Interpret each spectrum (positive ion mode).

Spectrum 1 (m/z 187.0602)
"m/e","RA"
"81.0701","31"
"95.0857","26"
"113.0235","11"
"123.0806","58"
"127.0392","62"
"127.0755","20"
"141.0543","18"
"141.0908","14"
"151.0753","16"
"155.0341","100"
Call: Likely formula C8H10O5 ([M+H]+, ion C8H11O5+). Eluted at 1.6 min.
Peak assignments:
81.0701 C6H9+ loss of C2H2O5
113.0235 C5H5O3+ loss of C3H6O2
127.0392 C6H7O3+ loss of C2H4O2
141.0543 C7H9O3+ loss of CH2O2
155.0341 C7H7O4+ loss of CH4O
Chance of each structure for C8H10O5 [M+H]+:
methyl 2-(3-methoxy-5-oxo-2H-furan-2-yl)acetate, COC(=O)CC1OC(=O)C=C1OC (0.18)
not listed (0.82)

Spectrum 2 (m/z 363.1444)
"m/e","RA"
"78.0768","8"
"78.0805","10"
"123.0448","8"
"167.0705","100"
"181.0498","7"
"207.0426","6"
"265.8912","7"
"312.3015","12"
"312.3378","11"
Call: Likely formula C19H22O7 ([M+H]+, ion C19H23O7+). Eluted at 1.7 min.
Peak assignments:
123.0448 C7H7O2+
167.0705 C9H11O3+ loss of C10H12O4
181.0498 C9H9O4+ loss of C10H14O3

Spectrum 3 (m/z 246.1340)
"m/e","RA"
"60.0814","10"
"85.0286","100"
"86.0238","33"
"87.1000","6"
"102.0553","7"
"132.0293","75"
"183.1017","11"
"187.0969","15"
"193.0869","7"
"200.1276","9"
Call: Lipid: CAR 4:1;O (C11H19NO5, [M+H]+). Eluted at 1.6 min.
Peak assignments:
60.0814 C3H10N+ loss of C8H10O5
85.0286 C4H5O2+ loss of C7H15NO3
86.0238 C3H4NO2+ loss of C8H16O3
102.0553 C4H8NO2+ loss of C7H12O3
132.0293 C4H6NO4+ loss of C7H14O
183.1017 C10H15O3+ loss of CH5NO2
187.0969 C9H15O4+ loss of C2H5NO
193.0869 C11H13O3+ loss of 2 H2O + NH3
200.1276 C10H18NO3+ loss of CH2O2

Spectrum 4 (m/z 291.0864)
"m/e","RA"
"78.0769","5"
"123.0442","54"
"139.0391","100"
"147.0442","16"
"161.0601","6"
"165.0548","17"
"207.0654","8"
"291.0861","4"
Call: epicatechin, C15H14O6, [M+H]+, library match (level 2). SMILES Oc1cc(O)c2c(c1)OC(c1ccc(O)c(O)c1)C(O)C2 The isomer 3`,4,4`,5,7-Pentahydroxyflavan (Oc1cc(O)c2c(c1)OC(c1ccc(O)c(O)c1)CC2O) fits about as well. Belongs to Phenylpropanoids and polyketides > Flavonoids. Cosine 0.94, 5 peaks. Eluted at 1.8 min.
Peak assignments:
123.0442 C7H7O2+ loss of C8H8O4
139.0391 C7H7O3+ loss of C8H8O3
147.0442 C9H7O2+ loss of C6H8O4
161.0601 C10H9O2+ loss of C5H6O4
165.0548 C9H9O3+ loss of C6H6O3
291.0861 C15H15O6+ (precursor)

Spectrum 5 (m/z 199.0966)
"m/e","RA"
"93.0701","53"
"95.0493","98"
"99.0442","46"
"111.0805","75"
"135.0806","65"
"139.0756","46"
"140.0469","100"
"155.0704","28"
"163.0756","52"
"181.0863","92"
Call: Likely formula C10H14O4 ([M+H]+, ion C10H15O4+). Eluted at 1.8 min.
Peak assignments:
93.0701 C7H9+ loss of C3H6O4
95.0493 C6H7O+ loss of C4H8O3
99.0442 C5H7O2+ loss of C5H8O2
111.0805 C7H11O+ loss of C3H4O3
135.0806 C9H11O+ loss of CH2O2 + H2O
139.0756 C8H11O2+ loss of C2H4O2
140.0469 C7H8O3+•
155.0704 C8H11O3+ loss of C2H4O
163.0756 C10H11O2+ loss of 2 H2O
181.0863 C10H13O3+ loss of H2O

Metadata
Organism or sample type: Homo sapiens
MS platform: Q Exactive
Material: skin swab
Dataset: Pharm vs Control Skin study
Keywords: Skin, Metabolomics, Drugs
